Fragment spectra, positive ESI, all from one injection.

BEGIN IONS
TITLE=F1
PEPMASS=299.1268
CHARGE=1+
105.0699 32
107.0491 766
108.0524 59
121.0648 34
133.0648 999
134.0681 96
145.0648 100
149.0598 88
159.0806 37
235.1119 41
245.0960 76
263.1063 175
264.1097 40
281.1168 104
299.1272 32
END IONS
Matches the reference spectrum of Enterolactone. Formula C18H18O4, ion [M+H]+, structure O=C1OCC(Cc2cccc(O)c2)C1Cc1cccc(O)c1. Stereochemistry is not determined. It comes off at 3.6 min.
Fragment ions: 105.0699 = C8H9+; 107.0491 = C7H7O+ (piece *Cc1cccc(O)c1); 121.0648 = C8H9O+; 133.0648 = C9H9O+; 145.0648 = C10H9O+; 149.0598 = C9H9O2+; 159.0806 = C11H11O+; 235.1119 = C17H15O+ (CH2O2 + H2O lost); 245.0960 = C18H13O+ (3 H2O lost); 263.1063 = C18H15O2+ (2 H2O lost); 281.1168 = C18H17O3+ (H2O lost); 299.1272 = C18H19O4+ precursor

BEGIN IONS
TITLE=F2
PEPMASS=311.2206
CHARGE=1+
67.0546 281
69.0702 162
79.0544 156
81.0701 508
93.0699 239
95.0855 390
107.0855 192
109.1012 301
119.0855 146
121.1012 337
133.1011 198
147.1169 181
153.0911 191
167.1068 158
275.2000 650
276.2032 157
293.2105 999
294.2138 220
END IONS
The ion is C18H31O4+. Likely class: Fatty Acyls. It comes off at 3.6 min.
Fragment ions: 67.0546 = C5H7+; 69.0702 = C5H9+; 79.0544 = C6H7+; 81.0701 = C6H9+; 93.0699 = C7H9+; 95.0855 = C7H11+; 107.0855 = C8H11+; 109.1012 = C8H13+; 119.0855 = C9H11+; 153.0911 = C9H13O2+; 167.1068 = C10H15O2+; 275.2000 = C18H27O2+ (2 H2O lost); 293.2105 = C18H29O3+ (H2O lost)

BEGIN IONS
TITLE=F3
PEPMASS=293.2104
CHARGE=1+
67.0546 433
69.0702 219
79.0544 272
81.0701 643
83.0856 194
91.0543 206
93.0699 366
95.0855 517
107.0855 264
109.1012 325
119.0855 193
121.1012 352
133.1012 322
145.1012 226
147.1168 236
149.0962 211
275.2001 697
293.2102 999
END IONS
The ion is C18H29O3+. Likely class: Fatty Acyls. It comes off at 3.6 min.
Fragment ions: 67.0546 = C5H7+; 69.0702 = C5H9+; 79.0544 = C6H7+; 81.0701 = C6H9+; 83.0856 = C6H11+; 91.0543 = C7H7+; 93.0699 = C7H9+; 95.0855 = C7H11+; 107.0855 = C8H11+; 109.1012 = C8H13+; 119.0855 = C9H11+; 149.0962 = C10H13O+; 275.2001 = C18H27O2+ (H2O lost); 293.2102 = C18H29O3+ precursor

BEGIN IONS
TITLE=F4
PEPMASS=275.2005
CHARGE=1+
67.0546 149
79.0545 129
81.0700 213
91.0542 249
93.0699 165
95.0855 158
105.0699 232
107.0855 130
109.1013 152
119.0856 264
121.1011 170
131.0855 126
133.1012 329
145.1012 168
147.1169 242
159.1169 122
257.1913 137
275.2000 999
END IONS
The ion is C18H27O2+. May be an in-source fragment. It comes off at 3.6 min.
Fragment ions: 67.0546 = C5H7+; 79.0545 = C6H7+; 81.0700 = C6H9+; 91.0542 = C7H7+; 93.0699 = C7H9+; 95.0855 = C7H11+; 105.0699 = C8H9+; 107.0855 = C8H11+; 109.1013 = C8H13+; 119.0856 = C9H11+; 131.0855 = C10H11+; 159.1169 = C12H15+; 257.1913 = C18H25O+ (H2O lost); 275.2000 = C18H27O2+ precursor

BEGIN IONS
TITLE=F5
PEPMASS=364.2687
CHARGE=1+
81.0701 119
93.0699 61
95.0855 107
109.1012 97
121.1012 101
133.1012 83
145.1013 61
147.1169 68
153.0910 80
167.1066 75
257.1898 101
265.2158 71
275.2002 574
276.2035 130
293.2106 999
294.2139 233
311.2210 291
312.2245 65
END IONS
C18H38NO6+; most likely C18H34O6 as [M+NH4]+. No structure assigned. It comes off at 3.7 min.
Fragment ions: 81.0701 = C6H9+; 93.0699 = C7H9+; 95.0855 = C7H11+; 109.1012 = C8H13+; 153.0910 = C9H13O2+; 167.1066 = C10H15O2+; 265.2158 = C17H29O2+ (CH9NO4 lost); 275.2002 = C18H27O2+ (H11NO4 lost); 293.2106 = C18H29O3+ (H9NO3 lost); 311.2210 = C18H31O4+ (2 H2O + NH3 lost)
Possible structures for C18H34O6 [M+NH4]+ (probability): Phloionic acid, O=C(O)CCCCCCCC(O)C(O)CCCCCCCC(=O)O, p=0.30; none of these, p=0.70

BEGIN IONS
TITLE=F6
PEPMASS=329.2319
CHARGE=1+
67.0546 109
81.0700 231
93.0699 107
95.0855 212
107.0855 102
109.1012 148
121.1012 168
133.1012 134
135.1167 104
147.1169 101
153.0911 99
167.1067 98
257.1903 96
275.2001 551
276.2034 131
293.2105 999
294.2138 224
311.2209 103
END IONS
The ion is C18H33O5+. Likely class: Fatty Acyls. It comes off at 3.7 min.
Fragment ions: 67.0546 = C5H7+; 81.0700 = C6H9+; 93.0699 = C7H9+; 95.0855 = C7H11+; 107.0855 = C8H11+; 109.1012 = C8H13+; 135.1167 = C10H15+; 153.0911 = C9H13O2+; 167.1067 = C10H15O2+; 257.1903 = C18H25O+ (H8O4 lost); 275.2001 = C18H27O2+ (3 H2O lost); 293.2105 = C18H29O3+ (2 H2O lost); 311.2209 = C18H31O4+ (H2O lost)

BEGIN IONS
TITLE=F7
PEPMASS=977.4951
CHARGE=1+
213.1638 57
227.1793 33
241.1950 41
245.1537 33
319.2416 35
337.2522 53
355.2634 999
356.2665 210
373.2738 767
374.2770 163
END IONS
The ion is C48H81O16S2+. Likely class: Steroids and steroid derivatives. It comes off at 3.7 min.
Fragment ions: 213.1638 = C16H21+; 241.1950 = C18H25+; 337.2522 = C24H33O+; 355.2634 = C24H35O2+; 373.2738 = C24H37O3+
Possible structures for C24H40O8S [2M+H]+ (probability): Cholic acid 3-sulfate, CC(CCC(=O)O)C1CCC2C3C(O)CC4CC(OS(=O)(=O)O)CCC4(C)C3CC(O)C12C, p=0.13; none of these, p=0.87

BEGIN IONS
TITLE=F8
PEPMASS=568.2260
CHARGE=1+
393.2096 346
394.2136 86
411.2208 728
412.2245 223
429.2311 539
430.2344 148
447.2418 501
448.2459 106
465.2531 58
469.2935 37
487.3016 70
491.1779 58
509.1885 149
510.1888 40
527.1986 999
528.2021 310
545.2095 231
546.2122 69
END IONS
Not annotated. It comes off at 3.7 min.

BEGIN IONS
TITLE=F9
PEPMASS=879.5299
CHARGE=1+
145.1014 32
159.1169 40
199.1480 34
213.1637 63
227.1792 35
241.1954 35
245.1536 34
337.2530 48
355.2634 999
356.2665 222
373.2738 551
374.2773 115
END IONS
Not annotated. It comes off at 3.7 min.

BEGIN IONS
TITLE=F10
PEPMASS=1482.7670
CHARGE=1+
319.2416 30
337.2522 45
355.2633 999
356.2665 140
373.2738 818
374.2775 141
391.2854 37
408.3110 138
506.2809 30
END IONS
Not annotated. It comes off at 3.7 min.

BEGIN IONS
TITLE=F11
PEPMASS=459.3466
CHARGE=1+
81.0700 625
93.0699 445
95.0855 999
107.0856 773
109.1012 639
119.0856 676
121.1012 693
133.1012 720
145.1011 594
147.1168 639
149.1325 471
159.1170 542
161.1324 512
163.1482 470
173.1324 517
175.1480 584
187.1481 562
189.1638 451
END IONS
C29H47O4+; most likely C29H46O4 as [M+H]+. No structure assigned. Likely class: Prenol lipids. It comes off at 3.7 min.
Fragment ions: 81.0700 = C6H9+; 93.0699 = C7H9+; 95.0855 = C7H11+; 107.0856 = C8H11+; 109.1012 = C8H13+; 119.0856 = C9H11+; 149.1325 = C11H17+; 159.1170 = C12H15+; 161.1324 = C12H17+; 163.1482 = C12H19+; 173.1324 = C13H17+; 175.1480 = C13H19+; 187.1481 = C14H19+; 189.1638 = C14H21+

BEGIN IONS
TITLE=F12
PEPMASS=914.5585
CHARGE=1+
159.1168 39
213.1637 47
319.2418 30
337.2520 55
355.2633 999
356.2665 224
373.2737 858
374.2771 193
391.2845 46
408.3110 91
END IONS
Unknown. It comes off at 3.7 min.

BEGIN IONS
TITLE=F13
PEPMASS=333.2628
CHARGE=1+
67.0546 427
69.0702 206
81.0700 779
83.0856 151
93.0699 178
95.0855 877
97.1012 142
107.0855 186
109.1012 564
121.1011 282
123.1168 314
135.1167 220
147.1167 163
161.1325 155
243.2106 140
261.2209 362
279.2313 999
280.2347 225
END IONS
Level 3: related to the [M+H]+ ion of 13,14-dihydro Prostaglandin F1-alpha, CCCCCC(O)CCC1C(O)CC(O)C1CCCCCCC(=O)O, with -C2H2 (-26.0157 Da). Formula C18H36O5, [M+H]+. Probably C2H2 fewer; the site is not known. Treat the relationship as a lead only. It comes off at 3.7 min.
Fragment ions: 67.0546 = C5H7+; 69.0702 = C5H9+; 81.0700 = C6H9+; 83.0856 = C6H11+; 93.0699 = C7H9+; 95.0855 = C7H11+; 97.1012 = C7H13+; 107.0855 = C8H11+; 109.1012 = C8H13+; 123.1168 = C9H15+; 135.1167 = C10H15+; 161.1325 = C12H17+; 243.2106 = C18H27+ (H10O5 lost); 261.2209 = C18H29O+ (H8O4 lost); 279.2313 = C18H31O2+ (3 H2O lost)

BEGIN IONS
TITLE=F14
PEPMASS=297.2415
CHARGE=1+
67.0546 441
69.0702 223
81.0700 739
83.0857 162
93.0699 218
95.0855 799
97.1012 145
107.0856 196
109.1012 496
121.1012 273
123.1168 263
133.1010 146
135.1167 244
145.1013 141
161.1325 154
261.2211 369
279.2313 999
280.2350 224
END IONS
The ion is C18H33O3+. It comes off at 3.7 min.
Fragment ions: 67.0546 = C5H7+; 69.0702 = C5H9+; 81.0700 = C6H9+; 83.0857 = C6H11+; 93.0699 = C7H9+; 95.0855 = C7H11+; 97.1012 = C7H13+; 107.0856 = C8H11+; 109.1012 = C8H13+; 123.1168 = C9H15+; 135.1167 = C10H15+; 161.1325 = C12H17+; 261.2211 = C18H29O+ (2 H2O lost); 279.2313 = C18H31O2+ (H2O lost)

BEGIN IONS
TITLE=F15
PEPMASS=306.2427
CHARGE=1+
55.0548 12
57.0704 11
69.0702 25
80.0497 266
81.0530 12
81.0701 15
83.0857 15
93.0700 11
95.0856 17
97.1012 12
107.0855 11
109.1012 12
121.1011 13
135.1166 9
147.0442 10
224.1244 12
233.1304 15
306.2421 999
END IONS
The ion is C19H32NO2+. It comes off at 3.8 min.
Fragment ions: 55.0548 = C4H7+; 57.0704 = C4H9+; 69.0702 = C5H9+; 80.0497 = C5H6N+; 81.0701 = C6H9+; 83.0857 = C6H11+; 93.0700 = C7H9+; 95.0856 = C7H11+; 97.1012 = C7H13+; 107.0855 = C8H11+; 109.1012 = C8H13+; 306.2421 = C19H32NO2+ precursor

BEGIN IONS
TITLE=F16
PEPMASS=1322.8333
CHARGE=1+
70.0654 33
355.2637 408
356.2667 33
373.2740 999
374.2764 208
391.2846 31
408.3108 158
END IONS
Unknown. It comes off at 3.8 min.

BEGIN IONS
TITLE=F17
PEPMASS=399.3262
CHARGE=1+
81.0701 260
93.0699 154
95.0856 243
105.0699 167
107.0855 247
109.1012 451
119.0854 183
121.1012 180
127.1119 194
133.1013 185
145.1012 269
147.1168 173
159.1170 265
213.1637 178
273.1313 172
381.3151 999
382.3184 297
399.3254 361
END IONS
The ion is C27H43O2+. Likely class: Steroids and steroid derivatives. It comes off at 3.8 min.
Fragment ions: 81.0701 = C6H9+; 93.0699 = C7H9+; 95.0856 = C7H11+; 105.0699 = C8H9+; 107.0855 = C8H11+; 109.1012 = C8H13+; 119.0854 = C9H11+; 127.1119 = C8H15O+; 159.1170 = C12H15+; 213.1637 = C16H21+; 381.3151 = C27H41O+ (H2O lost); 399.3254 = C27H43O2+ precursor

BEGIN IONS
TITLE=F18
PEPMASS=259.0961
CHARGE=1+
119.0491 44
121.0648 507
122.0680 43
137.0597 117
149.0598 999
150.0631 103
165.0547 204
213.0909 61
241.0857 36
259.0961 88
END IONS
[M+H]+ of C15H14O4: O-Desmethylangolensin, CC(C(=O)c1ccc(O)cc1O)c1ccc(O)cc1. Likely class: Stilbenes. It comes off at 3.8 min.
Fragment ions: 119.0491 = C8H7O+; 121.0648 = C8H9O+ (piece *C(C)c1ccc(O)cc1); 137.0597 = C8H9O2+; 149.0598 = C9H9O2+ (piece *C(=O)C(C)c1ccc(O)cc1); 165.0547 = C9H9O3+ (piece *C(C)C(=O)c1ccc(O)cc1O); 213.0909 = C14H13O2+ (CH2O2 lost); 259.0961 = C15H15O4+ precursor
Possible structures for C15H14O4 [M+H]+ (probability): O-Desmethylangolensin, CC(C(=O)c1ccc(O)cc1O)c1ccc(O)cc1, p=0.97; none of these, p=0.03

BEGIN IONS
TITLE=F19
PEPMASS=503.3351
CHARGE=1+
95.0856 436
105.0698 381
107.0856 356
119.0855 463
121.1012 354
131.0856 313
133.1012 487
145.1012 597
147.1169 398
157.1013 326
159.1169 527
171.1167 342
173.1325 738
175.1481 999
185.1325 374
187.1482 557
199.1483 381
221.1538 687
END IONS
Tentative: ilexgeninA (C30H46O6, [M+H]+), CC1CCC2(C(=O)O)CCC3(C)C(=CCC4C5(C)CCC(O)C(C)(C(=O)O)C5CCC43C)C2C1(C)O, or a close isomer. Class: Lipids and lipid-like molecules / Prenol lipids. It comes off at 3.8 min.
Fragment ions: 95.0856 = C7H11+; 105.0698 = C8H9+; 107.0856 = C8H11+; 119.0855 = C9H11+; 131.0856 = C10H11+; 157.1013 = C12H13+; 159.1169 = C12H15+; 171.1167 = C13H15+; 173.1325 = C13H17+; 175.1481 = C13H19+; 185.1325 = C14H17+; 187.1482 = C14H19+; 199.1483 = C15H19+; 221.1538 = C14H21O2+

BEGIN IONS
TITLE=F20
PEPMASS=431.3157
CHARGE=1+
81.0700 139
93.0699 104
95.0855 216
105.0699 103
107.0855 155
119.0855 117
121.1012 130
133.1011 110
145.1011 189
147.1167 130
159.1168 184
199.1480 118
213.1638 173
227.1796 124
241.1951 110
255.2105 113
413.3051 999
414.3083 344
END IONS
The ion is C27H43O4+. It comes off at 3.8 min.
Fragment ions: 81.0700 = C6H9+; 93.0699 = C7H9+; 95.0855 = C7H11+; 105.0699 = C8H9+; 107.0855 = C8H11+; 119.0855 = C9H11+; 159.1168 = C12H15+; 199.1480 = C15H19+; 213.1638 = C16H21+; 227.1796 = C17H23+; 241.1951 = C18H25+; 255.2105 = C19H27+; 413.3051 = C27H41O3+ (H2O lost)

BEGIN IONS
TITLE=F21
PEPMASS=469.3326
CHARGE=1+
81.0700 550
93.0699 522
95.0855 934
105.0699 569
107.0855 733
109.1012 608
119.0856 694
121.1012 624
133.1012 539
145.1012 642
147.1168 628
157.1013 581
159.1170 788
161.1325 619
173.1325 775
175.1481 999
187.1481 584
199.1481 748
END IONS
The ion is C30H45O4+. It comes off at 3.8 min.
Fragment ions: 81.0700 = C6H9+; 93.0699 = C7H9+; 95.0855 = C7H11+; 105.0699 = C8H9+; 107.0855 = C8H11+; 109.1012 = C8H13+; 119.0856 = C9H11+; 157.1013 = C12H13+; 159.1170 = C12H15+; 161.1325 = C12H17+; 173.1325 = C13H17+; 175.1481 = C13H19+; 187.1481 = C14H19+; 199.1481 = C15H19+

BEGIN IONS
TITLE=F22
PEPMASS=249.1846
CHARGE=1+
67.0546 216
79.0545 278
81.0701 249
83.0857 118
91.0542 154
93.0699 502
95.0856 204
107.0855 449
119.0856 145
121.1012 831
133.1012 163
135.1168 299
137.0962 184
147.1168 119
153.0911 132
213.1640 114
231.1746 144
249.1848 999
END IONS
The ion is C16H25O2+. It comes off at 3.8 min.
Fragment ions: 67.0546 = C5H7+; 79.0545 = C6H7+; 81.0701 = C6H9+; 83.0857 = C6H11+; 91.0542 = C7H7+; 93.0699 = C7H9+; 95.0856 = C7H11+; 107.0855 = C8H11+; 119.0856 = C9H11+; 135.1168 = C10H15+; 137.0962 = C9H13O+; 153.0911 = C9H13O2+ (C7H12 lost); 213.1640 = C16H21+ (2 H2O lost); 231.1746 = C16H23O+ (H2O lost); 249.1848 = C16H25O2+ precursor

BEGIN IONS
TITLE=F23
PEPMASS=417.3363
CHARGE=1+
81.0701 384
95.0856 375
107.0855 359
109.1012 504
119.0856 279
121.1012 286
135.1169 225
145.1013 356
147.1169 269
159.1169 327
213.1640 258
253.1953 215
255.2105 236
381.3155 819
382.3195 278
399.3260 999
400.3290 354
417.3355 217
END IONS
The ion is C27H45O3+. It comes off at 3.8 min.
Fragment ions: 81.0701 = C6H9+; 95.0856 = C7H11+; 107.0855 = C8H11+; 109.1012 = C8H13+; 119.0856 = C9H11+; 135.1169 = C10H15+; 159.1169 = C12H15+; 213.1640 = C16H21+; 255.2105 = C19H27+; 381.3155 = C27H41O+ (2 H2O lost); 399.3260 = C27H43O2+ (H2O lost); 417.3355 = C27H45O3+ precursor

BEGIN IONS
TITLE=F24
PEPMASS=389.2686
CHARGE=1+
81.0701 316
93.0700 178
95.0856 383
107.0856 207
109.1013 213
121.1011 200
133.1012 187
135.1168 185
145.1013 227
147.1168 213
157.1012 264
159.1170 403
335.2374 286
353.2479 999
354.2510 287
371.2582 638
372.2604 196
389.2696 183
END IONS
The ion is C24H37O4+. Likely class: Steroids and steroid derivatives. It comes off at 3.8 min.
Fragment ions: 81.0701 = C6H9+; 93.0700 = C7H9+; 95.0856 = C7H11+; 107.0856 = C8H11+; 109.1013 = C8H13+; 135.1168 = C10H15+; 157.1012 = C12H13+; 159.1170 = C12H15+; 335.2374 = C24H31O+ (3 H2O lost); 353.2479 = C24H33O2+ (2 H2O lost); 371.2582 = C24H35O3+ (H2O lost); 389.2696 = C24H37O4+ precursor

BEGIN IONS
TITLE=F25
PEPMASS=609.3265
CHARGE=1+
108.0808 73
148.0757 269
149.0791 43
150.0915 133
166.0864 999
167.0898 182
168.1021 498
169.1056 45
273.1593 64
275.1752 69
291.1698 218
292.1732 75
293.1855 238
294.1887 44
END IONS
The ion is C33H45N4O7+. Likely class: Tetrapyrroles and derivatives. It comes off at 3.8 min.
Fragment ions: 108.0808 = C7H10N+; 148.0757 = C9H10NO+; 150.0915 = C9H12NO+; 166.0864 = C9H12NO2+; 168.1021 = C9H14NO2+; 273.1593 = C16H21N2O2+; 275.1752 = C16H23N2O2+; 291.1698 = C16H23N2O3+; 293.1855 = C16H25N2O3+

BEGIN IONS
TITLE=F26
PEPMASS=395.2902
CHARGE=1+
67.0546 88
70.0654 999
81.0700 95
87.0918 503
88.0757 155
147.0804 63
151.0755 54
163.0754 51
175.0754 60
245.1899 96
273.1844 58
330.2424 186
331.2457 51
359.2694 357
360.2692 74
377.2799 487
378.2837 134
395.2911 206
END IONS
C22H39N2O4+; most likely C22H38N2O4 as [M+H]+. No structure assigned. It comes off at 3.9 min.
Fragment ions: 67.0546 = C5H7+; 70.0654 = C4H8N+; 81.0700 = C6H9+; 87.0918 = C4H11N2+; 88.0757 = C4H10NO+; 147.0804 = C10H11O+; 151.0755 = C9H11O2+; 163.0754 = C10H11O2+; 175.0754 = C11H11O2+; 245.1899 = C17H25O+; 330.2424 = C21H32NO2+ (CH7NO2 lost); 359.2694 = C22H35N2O2+ (2 H2O lost); 377.2799 = C22H37N2O3+ (H2O lost); 395.2911 = C22H39N2O4+ precursor

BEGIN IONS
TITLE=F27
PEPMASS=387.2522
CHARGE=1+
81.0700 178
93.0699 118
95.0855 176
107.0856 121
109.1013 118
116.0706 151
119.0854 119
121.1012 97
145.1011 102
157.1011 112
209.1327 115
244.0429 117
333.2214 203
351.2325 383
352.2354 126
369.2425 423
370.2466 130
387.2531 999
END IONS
The ion is C24H35O4+. May be an in-source fragment. It comes off at 3.9 min.
Fragment ions: 81.0700 = C6H9+; 93.0699 = C7H9+; 95.0855 = C7H11+; 107.0856 = C8H11+; 109.1013 = C8H13+; 119.0854 = C9H11+; 157.1011 = C12H13+; 209.1327 = C16H17+; 333.2214 = C24H29O+ (3 H2O lost); 351.2325 = C24H31O2+ (2 H2O lost); 369.2425 = C24H33O3+ (H2O lost); 387.2531 = C24H35O4+ precursor

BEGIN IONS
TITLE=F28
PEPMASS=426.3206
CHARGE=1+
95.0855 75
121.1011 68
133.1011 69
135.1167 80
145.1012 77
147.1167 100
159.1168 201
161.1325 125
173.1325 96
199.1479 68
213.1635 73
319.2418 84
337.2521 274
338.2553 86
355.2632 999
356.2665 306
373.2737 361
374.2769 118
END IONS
cholic acid, CC(CCC(=O)O)C1CCC2C3C(O)CC4CC(O)CCC4(C)C3CC(O)C12C or a close isomer (C24H40O5, [M+NH4]+). Likely class: Steroids and steroid derivatives. It comes off at 3.9 min.
Fragment ions: 95.0855 = C7H11+; 135.1167 = C10H15+; 159.1168 = C12H15+; 161.1325 = C12H17+; 173.1325 = C13H17+; 199.1479 = C15H19+; 213.1635 = C16H21+; 337.2521 = C24H33O+ (H11NO4 lost); 355.2632 = C24H35O2+ (H9NO3 lost); 373.2737 = C24H37O3+ (2 H2O + NH3 lost)
Possible structures for C24H40O5 [M+NH4]+ (probability): cholic acid, CC(CCC(=O)O)C1CCC2C3C(O)CC4CC(O)CCC4(C)C3CC(O)C12C, p=0.45; Muricholic acid, CC(CCC(=O)O)C1CCC2C3C(O)C(O)C4CC(O)CCC4(C)C3CCC12C, p=0.10; CC(CCC(=O)O)C1C(O)CC2C3C(O)CC4CCCCC4(C)C3CC(O)C21C, p=0.07; CC(CCC(=O)O)C1CC(O)C2C3CCC4CC(O)CCC4(C)C3C(O)CC12C, p=0.05; 1,3,12-Trihydroxycholan-24-oic acid, CC(CCC(=O)O)C1CCC2C3CCC4CC(O)CC(O)C4(C)C3CC(O)C12C, p=0.04; none of these, p=0.29

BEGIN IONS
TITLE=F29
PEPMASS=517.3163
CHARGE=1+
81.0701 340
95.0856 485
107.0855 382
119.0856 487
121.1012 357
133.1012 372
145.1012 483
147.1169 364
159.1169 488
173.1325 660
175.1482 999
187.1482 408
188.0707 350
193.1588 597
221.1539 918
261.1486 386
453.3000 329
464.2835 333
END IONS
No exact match. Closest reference: ilexgeninA, CC1CCC2(C(=O)O)CCC3(C)C(=CCC4C5(C)CCC(O)C(C)(C(=O)O)C5CCC43C)C2C1(C)O ([M+H]+ 503.3367), shifted by +13.9793 (+O -H2). So [M+H]+ of C30H44O7. Suggests CH2 oxidized to a carbonyl. The formula is firmer than the structure. It comes off at 3.9 min.
Fragment ions: 81.0701 = C6H9+; 95.0856 = C7H11+; 107.0855 = C8H11+; 119.0856 = C9H11+; 159.1169 = C12H15+; 173.1325 = C13H17+; 175.1482 = C13H19+; 187.1482 = C14H19+; 193.1588 = C13H21O+; 221.1539 = C14H21O2+; 261.1486 = C16H21O3+; 453.3000 = C29H41O4+ (CH2O2 + H2O lost)

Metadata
Sample origin: Mus musculus
Mass spectrometer: Q Exactive
Study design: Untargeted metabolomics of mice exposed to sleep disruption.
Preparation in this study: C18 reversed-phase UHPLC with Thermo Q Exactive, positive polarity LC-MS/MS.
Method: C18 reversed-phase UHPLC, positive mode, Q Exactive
Treatment: sleep disruption (group not specified)
Strain: C57BL/6N
Project: ONR MouseStudy
Accession: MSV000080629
